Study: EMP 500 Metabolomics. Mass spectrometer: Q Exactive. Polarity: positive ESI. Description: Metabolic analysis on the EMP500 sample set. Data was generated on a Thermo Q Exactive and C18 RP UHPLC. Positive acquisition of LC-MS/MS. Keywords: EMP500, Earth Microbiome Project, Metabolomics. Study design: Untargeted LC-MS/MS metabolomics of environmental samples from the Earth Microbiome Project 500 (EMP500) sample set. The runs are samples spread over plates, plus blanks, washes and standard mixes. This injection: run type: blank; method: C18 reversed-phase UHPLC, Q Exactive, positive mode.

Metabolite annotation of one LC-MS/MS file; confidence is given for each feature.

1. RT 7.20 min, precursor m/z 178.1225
178.1226:100 (C11H16NO+ (precursor)) / 119.0492:44 (C8H7O+ (C3H9N lost)) / 58.0655:14 (C3H8N+ (C8H8O lost)) / 88.0216:14 / 73.0287:12 / 155.9332:10 / 155.9743:9 / 91.0543:9 (C7H7+ (C4H9NO lost)) / 118.0862:7 / 128.9507:7 / 146.9618:3 / 137.9228:3 / 69.0702:3 (C5H9+ (C6H7NO lost)) / 133.0681:3 / 76.9280:2 / 100.9364:2 / 78.9241:2 / 83.9488:2 / 158.9451:2 / 55.9350:2 / 83.9234:2 / 120.0520:2
The ion is C11H16NO+.
Ranked candidates for C11H16NO [M]+: trimethyl(phenacyl)azanium, C[N+](C)(C)CC(=O)c1ccccc1 0.22; (2-formylphenyl)methyl-trimethylazanium, C[N+](C)(C)Cc1ccccc1C=O 0.14; (3-formylphenyl)methyl-trimethylazanium, C[N+](C)(C)Cc1cccc(C=O)c1 0.10; (4-formylphenyl)methyl-trimethylazanium, C[N+](C)(C)Cc1ccc(C=O)cc1 0.03; something else 0.51

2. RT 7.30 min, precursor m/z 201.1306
201.1308:100 (C11H21OS+ (precursor)) / 95.0856:21 (C7H11+ (C4H10OS lost)) / 77.0057:11 (C2H5OS+ (C9H16 lost)) / 81.0699:8 (C6H9+ (C5H12OS lost)) / 109.1012:7 (C8H13+ (C3H8OS lost)) / 151.1481:7 (C11H19+ (H2OS lost)) / 69.0702:6 (C5H9+ (C6H12OS lost)) / 83.0857:5 (C6H11+ (C5H10OS lost)) / 128.9508:4 / 76.9282:4 / 155.9743:4 / 177.9570:4 / 161.0992:2 (C8H17OS+ (C3H4 lost)) / 78.9240:2 / 184.0342:2 / 125.1322:2 (C9H17+ (C2H4OS lost)) / 62.9902:2 (CH3OS+ (C10H18 lost)) / 137.9608:2 / 135.9650:2 / 67.0547:2 (C5H7+ (C6H14OS lost)) / 91.0211:1 (C3H7OS+ (C8H14 lost)) / 73.0107:1 (C3H5S+ (C8H16O lost)) / 74.0966:1 / 129.9538:1 / 105.0369:1 (C4H9OS+ (C7H12 lost)) / 114.0548:1 / 80.9475:1
The ion is C11H21OS+.

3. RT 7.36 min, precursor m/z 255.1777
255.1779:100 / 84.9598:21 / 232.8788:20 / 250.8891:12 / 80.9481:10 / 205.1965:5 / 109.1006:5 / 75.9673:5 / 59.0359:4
No annotation.

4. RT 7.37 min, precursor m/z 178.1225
178.1227:100 (C11H16NO+ (precursor)) / 119.0492:52 (C8H7O+ (C3H9N lost)) / 58.0656:16 (C3H8N+ (C8H8O lost)) / 88.0218:14 / 91.0543:13 (C7H7+ (C4H9NO lost)) / 155.9749:13 / 73.0286:8 / 155.9336:8 / 118.0863:5 / 128.9504:4 / 146.9610:4 / 76.9281:4 / 78.9240:3 / 57.0704:3 (C4H9+ (C7H7NO lost)) / 137.9230:3 / 133.0674:2 / 133.9693:2 / 109.0439:2 / 102.9476:2 / 167.8754:2 / 59.0203:2
The ion is C11H16NO+.
Ranked candidates for C11H16NO [M]+: trimethyl(phenacyl)azanium, C[N+](C)(C)CC(=O)c1ccccc1 0.22; (2-formylphenyl)methyl-trimethylazanium, C[N+](C)(C)Cc1ccccc1C=O 0.14; (3-formylphenyl)methyl-trimethylazanium, C[N+](C)(C)Cc1cccc(C=O)c1 0.10; (4-formylphenyl)methyl-trimethylazanium, C[N+](C)(C)Cc1ccc(C=O)cc1 0.03; something else 0.51

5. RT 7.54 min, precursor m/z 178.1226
178.1226:100 (C11H16NO+ (precursor)) / 119.0491:52 (C8H7O+ (C3H9N lost)) / 58.0656:20 (C3H8N+ (C8H8O lost)) / 88.0216:16 / 73.0287:15 / 91.0541:14 (C7H7+ (C4H9NO lost)) / 155.9335:10 / 128.9507:4 / 172.9525:4 / 155.9746:4 / 118.0862:4 / 154.8946:3 / 146.9617:3 / 57.0703:3 (C4H9+ (C7H7NO lost)) / 79.0017:3 / 76.9281:3 / 137.9228:2 / 69.0702:2 (C5H9+ (C6H7NO lost)) / 78.0753:2
The ion is C11H16NO+.
Ranked candidates for C11H16NO [M]+: trimethyl(phenacyl)azanium, C[N+](C)(C)CC(=O)c1ccccc1 0.22; (2-formylphenyl)methyl-trimethylazanium, C[N+](C)(C)Cc1ccccc1C=O 0.14; (3-formylphenyl)methyl-trimethylazanium, C[N+](C)(C)Cc1cccc(C=O)c1 0.10; (4-formylphenyl)methyl-trimethylazanium, C[N+](C)(C)Cc1ccc(C=O)cc1 0.03; something else 0.51

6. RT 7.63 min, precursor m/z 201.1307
201.1307:100 (C11H21OS+ (precursor)) / 95.0856:22 (C7H11+ (C4H10OS lost)) / 77.0057:11 (C2H5OS+ (C9H16 lost)) / 81.0699:9 (C6H9+ (C5H12OS lost)) / 109.1015:8 (C8H13+ (C3H8OS lost)) / 151.1488:8 (C11H19+ (H2OS lost)) / 69.0701:7 (C5H9+ (C6H12OS lost)) / 76.9283:4 / 128.9509:3 / 78.9241:2 / 83.0858:2 (C6H11+ (C5H10OS lost)) / 161.0996:2 (C8H17OS+ (C3H4 lost)) / 146.9616:2 / 155.9742:2 / 80.9481:2 / 105.0371:2 (C4H9OS+ (C7H12 lost)) / 125.1327:2 (C9H17+ (C2H4OS lost)) / 67.0547:2 (C5H7+ (C6H14OS lost)) / 114.0547:2 / 62.9903:2 (CH3OS+ (C10H18 lost)) / 91.0212:1 (C3H7OS+ (C8H14 lost)) / 129.9520:1 / 82.9451:1 / 158.9616:1 / 137.9609:1 / 128.1435:1 / 153.9762:1 / 74.0969:1
The ion is C11H21OS+.

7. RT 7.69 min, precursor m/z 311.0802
311.0804:100 (C12H15N4O4S+ (precursor)) / 156.0769:66 (C6H10N3O2+ from *Nc1cc(OC)nc(OC)n1) / 156.0115:57 (C6H6NO2S+ from *S(=O)(=O)c1ccc(N)cc1) / 108.0444:27 (C6H6NO+) / 245.1035:17 (C12H13N4O2+ (H2O2S lost)) / 80.9480:13 / 92.0496:13 (C6H6N+ from *c1ccc(N)cc1) / 218.0225:8 (C6H8N3O4S+ from *S(=O)(=O)Nc1cc(OC)nc(OC)n1) / 82.9449:8 / 110.0601:3 (C6H8NO+) / 155.0692:3 / 236.0340:3 / 157.0803:2 / 230.0803:2 / 173.0584:2 / 89.0594:2 / 217.7593:2
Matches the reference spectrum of Sulfadimethoxine. Formula C12H14N4O4S, ion [M+H]+, structure COc1cc(NS(=O)(=O)c2ccc(N)cc2)nc(OC)n1. A positional isomer or stereoisomer could give the same spectrum.

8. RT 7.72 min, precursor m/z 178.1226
178.1226:100 (C11H16NO+ (precursor)) / 119.0491:54 (C8H7O+ (C3H9N lost)) / 58.0655:20 (C3H8N+ (C8H8O lost)) / 88.0215:16 / 91.0543:13 (C7H7+ (C4H9NO lost)) / 73.0287:9 / 155.9753:7 / 155.9327:6 / 128.9512:4 / 118.0862:4 / 69.0701:3 (C5H9+ (C6H7NO lost)) / 172.9527:3 / 78.9241:2 / 146.9623:2 / 141.9713:2 / 154.8940:2 / 96.0803:2 / 121.1013:2 / 57.0702:2 / 79.0696:2
The ion is C11H16NO+.
Ranked candidates for C11H16NO [M]+: trimethyl(phenacyl)azanium, C[N+](C)(C)CC(=O)c1ccccc1 0.22; (2-formylphenyl)methyl-trimethylazanium, C[N+](C)(C)Cc1ccccc1C=O 0.14; (3-formylphenyl)methyl-trimethylazanium, C[N+](C)(C)Cc1cccc(C=O)c1 0.10; (4-formylphenyl)methyl-trimethylazanium, C[N+](C)(C)Cc1ccc(C=O)cc1 0.03; something else 0.51

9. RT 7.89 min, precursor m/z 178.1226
178.1225:100 (C11H16NO+ (precursor)) / 119.0493:51 (C8H7O+ (C3H9N lost)) / 88.0216:21 / 58.0656:18 (C3H8N+ (C8H8O lost)) / 73.0286:12 / 91.0542:12 (C7H7+ (C4H9NO lost)) / 118.0861:8 / 155.9332:5 / 155.9752:4 / 172.9524:4 / 128.9503:3 / 149.0224:3 / 79.0020:2 / 173.9435:2 / 79.1133:2 / 91.9278:2
The ion is C11H16NO+.
Ranked candidates for C11H16NO [M]+: trimethyl(phenacyl)azanium, C[N+](C)(C)CC(=O)c1ccccc1 0.22; (2-formylphenyl)methyl-trimethylazanium, C[N+](C)(C)Cc1ccccc1C=O 0.14; (3-formylphenyl)methyl-trimethylazanium, C[N+](C)(C)Cc1cccc(C=O)c1 0.10; (4-formylphenyl)methyl-trimethylazanium, C[N+](C)(C)Cc1ccc(C=O)cc1 0.03; something else 0.51

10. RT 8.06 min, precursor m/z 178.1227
178.1226:100 (C11H16NO+ (precursor)) / 119.0493:47 (C8H7O+ (C3H9N lost)) / 88.0218:20 / 58.0657:18 (C3H8N+ (C8H8O lost)) / 118.0862:9 / 73.0286:9 / 91.0543:8 (C7H7+ (C4H9NO lost)) / 155.9745:7 / 155.9336:4 / 69.0702:3 (C5H9+ (C6H7NO lost)) / 76.9280:3 / 55.0484:1 / 55.8956:1
The ion is C11H16NO+.
Ranked candidates for C11H16NO [M]+: trimethyl(phenacyl)azanium, C[N+](C)(C)CC(=O)c1ccccc1 0.23; (2-formylphenyl)methyl-trimethylazanium, C[N+](C)(C)Cc1ccccc1C=O 0.14; (3-formylphenyl)methyl-trimethylazanium, C[N+](C)(C)Cc1cccc(C=O)c1 0.10; (4-formylphenyl)methyl-trimethylazanium, C[N+](C)(C)Cc1ccc(C=O)cc1 0.03; something else 0.50

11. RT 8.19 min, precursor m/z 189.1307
189.1305:100 (C10H21OS+ (precursor)) / 83.0857:28 (C6H11+ (C4H10OS lost)) / 77.0058:22 (C2H5OS+ (C8H16 lost)) / 69.0702:16 (C5H9+ (C5H12OS lost)) / 97.1012:11 (C7H13+ (C3H8OS lost)) / 55.0548:10 (C4H7+ (C6H14OS lost)) / 62.9902:9 (CH3OS+ (C9H18 lost)) / 57.0704:8 (C4H9+ (C6H12OS lost)) / 71.0859:7 (C5H11+ (C5H10OS lost)) / 91.0210:7 (C3H7OS+ (C7H14 lost)) / 73.0286:6 / 95.0854:5 (C7H11+ (C3H10OS lost)) / 81.0699:5 (C6H9+ (C4H12OS lost)) / 147.0835:5 (C7H15OS+ (C3H6 lost)) / 148.0869:4 / 107.0602:4 / 105.0369:4 (C4H9OS+ (C6H12 lost)) / 166.9432:2 / 104.0453:2 / 130.0246:2 / 85.1013:2 (C6H13+ (C4H8OS lost)) / 118.0861:2 / 87.0262:2 (C4H7S+ (C6H14O lost)) / 125.0711:1 / 73.0107:1 (C3H5S+ (C7H16O lost)) / 115.0582:1 (C6H11S+ (C4H10O lost)) / 172.0862:1 / 58.9954:1
Likely formula C10H20OS ([M+H]+, ion C10H21OS+).

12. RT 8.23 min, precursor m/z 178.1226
178.1226:100 (C11H16NO+ (precursor)) / 119.0493:55 (C8H7O+ (C3H9N lost)) / 88.0218:19 / 58.0656:18 (C3H8N+ (C8H8O lost)) / 91.0543:17 (C7H7+ (C4H9NO lost)) / 73.0287:10 / 118.0863:9 / 155.9337:4 / 149.0241:4 / 155.9754:4 / 128.9516:3 / 57.0703:3 (C4H9+ (C7H7NO lost)) / 137.0290:3 / 122.0599:2 (C7H8NO+ (C4H8 lost)) / 76.9284:2
The ion is C11H16NO+.
Ranked candidates for C11H16NO [M]+: trimethyl(phenacyl)azanium, C[N+](C)(C)CC(=O)c1ccccc1 0.22; (2-formylphenyl)methyl-trimethylazanium, C[N+](C)(C)Cc1ccccc1C=O 0.14; (3-formylphenyl)methyl-trimethylazanium, C[N+](C)(C)Cc1cccc(C=O)c1 0.10; (4-formylphenyl)methyl-trimethylazanium, C[N+](C)(C)Cc1ccc(C=O)cc1 0.03; something else 0.51

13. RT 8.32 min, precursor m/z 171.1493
171.1494:100 (C9H19N2O+ (precursor)) / 89.0710:89 (C3H9N2O+ (C6H10 lost)) / 72.0447:52 (C3H6NO+ (C6H13N lost)) / 100.1121:31 (C6H14N+ (C3H5NO lost)) / 148.9772:30 / 88.9527:23 / 142.1467:20 / 83.0857:17 (C6H11+ (C3H8N2O lost)) / 147.9450:9 / 130.9668:9 / 130.0611:8 / 106.9632:8 / 107.9505:7 / 113.1074:6 (C6H13N2+ (C3H6O lost)) / 55.0548:6 (C4H7+ (C5H12N2O lost)) / 74.9313:3 / 125.9611:3 / 135.9655:3 / 88.9080:2 / 89.9401:2 / 89.9065:2
Likely formula C9H18N2O ([M+H]+, ion C9H19N2O+).
Ranked candidates for C9H18N2O [M+H]+: 3-Cyclohexyl-1,1-dimethylurea, CN(C)C(=O)NC1CCCCC1 0.36; something else 0.64

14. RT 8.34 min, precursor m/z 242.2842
242.2844:100 (C16H36N+ (precursor)) / 57.0703:23 (C4H9+ (C12H27N lost)) / 71.0859:18 (C5H11+ (C11H25N lost)) / 201.1308:9 / 95.0852:8 / 80.9479:4 / 130.1590:4 (C8H20N+ (C8H16 lost)) / 137.1331:2 / 173.9489:2 / 206.2068:2 / 97.1007:2 (C7H13+ (C9H23N lost)) / 107.0353:2 / 58.0783:2 / 56.9970:1
The ion is C16H36N+.

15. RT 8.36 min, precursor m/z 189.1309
189.1304:100 (C10H21OS+ (precursor)) / 83.0857:34 (C6H11+ (C4H10OS lost)) / 77.0058:24 (C2H5OS+ (C8H16 lost)) / 69.0702:18 (C5H9+ (C5H12OS lost)) / 97.1013:14 (C7H13+ (C3H8OS lost)) / 55.0547:9 (C4H7+ (C6H14OS lost)) / 57.0704:8 (C4H9+ (C6H12OS lost)) / 73.0287:7 / 147.0834:7 (C7H15OS+ (C3H6 lost)) / 91.0211:7 (C3H7OS+ (C7H14 lost)) / 71.0857:7 (C5H11+ (C5H10OS lost)) / 62.9902:6 (CH3OS+ (C9H18 lost)) / 105.0367:5 (C4H9OS+ (C6H12 lost)) / 107.0602:5 / 81.0700:5 (C6H9+ (C4H12OS lost)) / 95.0854:5 (C7H11+ (C3H10OS lost)) / 148.0869:5 / 118.0859:3 / 166.9433:3 / 130.0244:2 / 115.0575:2 (C6H11S+ (C4H10O lost)) / 101.0420:2 (C5H9S+ (C5H12O lost)) / 125.0704:2 / 87.0263:2 (C4H7S+ (C6H14O lost)) / 119.0522:2 (C5H11OS+ (C5H10 lost)) / 73.0110:2 (C3H5S+ (C7H16O lost)) / 172.0864:2 / 111.1166:1 (C8H15+ (C2H6OS lost))
Likely formula C10H20OS ([M+H]+, ion C10H21OS+).

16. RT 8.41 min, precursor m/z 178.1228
178.1224:100 (C11H16NO+ (precursor)) / 119.0493:44 (C8H7O+ (C3H9N lost)) / 58.0656:22 (C3H8N+ (C8H8O lost)) / 88.0217:14 / 91.0542:12 (C7H7+ (C4H9NO lost)) / 118.0868:7 / 155.9341:4 / 155.9743:4 / 73.0286:4 / 57.0705:3 (C4H9+ (C7H7NO lost)) / 151.0748:2 / 149.0232:2 / 130.0393:2 / 74.0171:2 / 69.0702:2 (C5H9+ (C6H7NO lost)) / 57.0339:2
The ion is C11H16NO+.
Ranked candidates for C11H16NO [M]+: (3-formylphenyl)methyl-trimethylazanium, C[N+](C)(C)Cc1cccc(C=O)c1 0.17; (2-formylphenyl)methyl-trimethylazanium, C[N+](C)(C)Cc1ccccc1C=O 0.17; trimethyl(phenacyl)azanium, C[N+](C)(C)CC(=O)c1ccccc1 0.16; (4-formylphenyl)methyl-trimethylazanium, C[N+](C)(C)Cc1ccc(C=O)cc1 0.04; something else 0.46

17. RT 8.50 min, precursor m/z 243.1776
243.1780:100 (C14H27OS+ (precursor)) / 137.1329:11 (C10H17+ (C4H10OS lost)) / 109.1013:9 (C8H13+ (C6H14OS lost)) / 83.0858:7 (C6H11+ (C8H16OS lost)) / 95.0859:7 (C7H11+ (C7H16OS lost)) / 81.0700:6 (C6H9+ (C8H18OS lost)) / 201.1312:6 (C11H21OS+ (C3H6 lost)) / 57.0705:6 (C4H9+ (C10H18OS lost)) / 203.1463:6 (C11H23OS+ (C3H4 lost)) / 97.1017:5 (C7H13+ (C7H14OS lost)) / 111.1171:4 (C8H15+ (C6H12OS lost)) / 92.9426:4
Ion formula probably C14H27OS+.

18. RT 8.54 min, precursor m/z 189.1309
189.1305:100 (C10H21OS+ (precursor)) / 83.0857:27 (C6H11+ (C4H10OS lost)) / 77.0058:27 (C2H5OS+ (C8H16 lost)) / 69.0702:17 (C5H9+ (C5H12OS lost)) / 55.0547:10 (C4H7+ (C6H14OS lost)) / 97.1014:10 (C7H13+ (C3H8OS lost)) / 91.0211:9 (C3H7OS+ (C7H14 lost)) / 62.9904:9 (CH3OS+ (C9H18 lost)) / 73.0288:8 / 147.0836:8 (C7H15OS+ (C3H6 lost)) / 57.0705:8 (C4H9+ (C6H12OS lost)) / 71.0858:7 (C5H11+ (C5H10OS lost)) / 118.0861:6 / 81.0699:6 (C6H9+ (C4H12OS lost)) / 107.0603:5 / 95.0854:5 (C7H11+ (C3H10OS lost)) / 130.0244:5 / 125.0710:2 / 104.0452:2 / 119.0525:2 (C5H11OS+ (C5H10 lost)) / 87.0189:2 / 149.0234:2 / 148.0864:2 / 73.0109:2 (C3H5S+ (C7H16O lost)) / 101.0421:2 (C5H9S+ (C5H12O lost)) / 105.0368:2 (C4H9OS+ (C6H12 lost)) / 58.9954:1 (C2H3S+ (C8H18O lost)) / 111.1171:1 (C8H15+ (C2H6OS lost))
Likely formula C10H20OS ([M+H]+, ion C10H21OS+).

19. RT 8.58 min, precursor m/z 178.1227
178.1224:100 (C11H16NO+ (precursor)) / 119.0492:50 (C8H7O+ (C3H9N lost)) / 88.0216:22 / 58.0657:15 (C3H8N+ (C8H8O lost)) / 91.0539:11 (C7H7+ (C4H9NO lost)) / 136.0871:4 / 73.0286:3 / 155.9746:3 / 151.0748:3 / 155.9340:3 / 118.0859:2 / 149.0233:2 / 57.0704:2 (C4H9+ (C7H7NO lost)) / 69.0699:2
The ion is C11H16NO+.
Ranked candidates for C11H16NO [M]+: trimethyl(phenacyl)azanium, C[N+](C)(C)CC(=O)c1ccccc1 0.23; (2-formylphenyl)methyl-trimethylazanium, C[N+](C)(C)Cc1ccccc1C=O 0.14; (3-formylphenyl)methyl-trimethylazanium, C[N+](C)(C)Cc1cccc(C=O)c1 0.10; (4-formylphenyl)methyl-trimethylazanium, C[N+](C)(C)Cc1ccc(C=O)cc1 0.03; something else 0.50

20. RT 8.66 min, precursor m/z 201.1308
201.1308:100 (C11H21OS+ (precursor)) / 95.0855:23 (C7H11+ (C4H10OS lost)) / 81.0701:10 (C6H9+ (C5H12OS lost)) / 82.9449:9 / 77.0057:9 (C2H5OS+ (C9H16 lost)) / 128.1433:7 / 109.1013:7 (C8H13+ (C3H8OS lost)) / 80.9479:7 / 161.0992:6 (C8H17OS+ (C3H4 lost)) / 151.1481:6 (C11H19+ (H2OS lost)) / 69.0703:6 (C5H9+ (C6H12OS lost)) / 114.0550:3 / 83.0858:2 (C6H11+ (C5H10OS lost)) / 177.9559:2 / 125.1325:2 (C9H17+ (C2H4OS lost)) / 76.9282:2 / 155.9753:2 / 139.9111:1 / 74.0967:1 / 62.9904:1 (CH3OS+ (C10H18 lost)) / 67.0546:1 (C5H7+ (C6H14OS lost)) / 60.0450:1
The ion is C11H21OS+.

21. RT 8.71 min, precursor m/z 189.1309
189.1309:100 (C10H21OS+ (precursor)) / 83.0857:31 (C6H11+ (C4H10OS lost)) / 77.0059:20 (C2H5OS+ (C8H16 lost)) / 69.0703:15 (C5H9+ (C5H12OS lost)) / 147.0835:12 (C7H15OS+ (C3H6 lost)) / 55.0547:12 (C4H7+ (C6H14OS lost)) / 73.0288:11 / 97.1011:10 (C7H13+ (C3H8OS lost)) / 57.0704:8 (C4H9+ (C6H12OS lost)) / 62.9902:8 (CH3OS+ (C9H18 lost)) / 71.0859:8 (C5H11+ (C5H10OS lost)) / 91.0211:7 (C3H7OS+ (C7H14 lost)) / 130.0247:7 / 125.0709:7 / 107.0605:7 / 81.0701:6 (C6H9+ (C4H12OS lost)) / 104.0454:5 / 148.0868:5 / 147.0517:4 / 95.0856:3 (C7H11+ (C3H10OS lost)) / 172.0867:3 / 105.0370:3 (C4H9OS+ (C6H12 lost)) / 119.0522:2 (C5H11OS+ (C5H10 lost)) / 118.0866:2 / 149.0228:2 / 87.0263:2 (C4H7S+ (C6H14O lost)) / 87.0189:2 / 85.1009:1 (C6H13+ (C4H8OS lost))
Likely formula C10H20OS ([M+H]+, ion C10H21OS+).

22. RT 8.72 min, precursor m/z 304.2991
304.2995:100 (C21H38N+ (precursor)) / 91.0543:56 (C7H7+) / 212.2376:27 (C14H30N+ (C7H8 lost)) / 58.0656:20 (C3H8N+) / 101.0709:2 / 213.2412:2 / 80.9479:1
Benzododecinium, CCCCCCCCCCCC[N+](C)(C)Cc1ccccc1 or a close isomer (C21H38N, [M]+).
Ranked candidates for C21H38N [M]+: Benzododecinium, CCCCCCCCCCCC[N+](C)(C)Cc1ccccc1 0.48; something else 0.52
